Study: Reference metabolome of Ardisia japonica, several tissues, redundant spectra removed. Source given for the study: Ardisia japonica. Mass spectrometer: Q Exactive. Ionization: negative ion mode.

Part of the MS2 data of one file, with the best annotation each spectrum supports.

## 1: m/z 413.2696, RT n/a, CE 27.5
81.0346 2 C5H5O-
122.0375 3 C7H6O2-•
135.0453 2 C8H7O2-
327.2691 2 C23H35O-
343.2642 8 C23H35O2-
350.1096 5
353.2478 2 C24H33O2-
369.2797 12 C25H37O2-
371.2589 6 C24H35O3-
413.2697 100 C26H37O4- precursor
Annotation: Composition C26H37O4-; not identified further. Class: Phenols. (p = 1.00)

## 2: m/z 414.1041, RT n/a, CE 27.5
59.0138 15 C2H3O2-
71.0138 15 C3H3O2-
107.0139 16
125.0244 14 C6H5O3-
135.0088 20
166.0271 100 C8H6O4-•
167.0348 32 C8H7O4-
191.1075 13 C12H15O2-
253.1081 33 C13H17O5-
371.0980 39 C16H19O10-
Annotation: Best formula C17H21NO11 as [M-H]-; not identified further.

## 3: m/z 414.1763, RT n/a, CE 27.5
59.0138 100 C2H3O2-
71.0137 60 C3H3O2-
73.0295 13 C3H5O2-
85.0296 23 C4H5O2-
89.0244 38 C3H5O3-
101.0243 35 C4H5O3-
113.0246 13 C5H5O3-
119.0348 16 C4H7O4-
161.0458 27 C6H9O5-
209.1181 51 C12H17O3-
Annotation: Composition C19H28NO9-; not identified further. (p = 0.96)
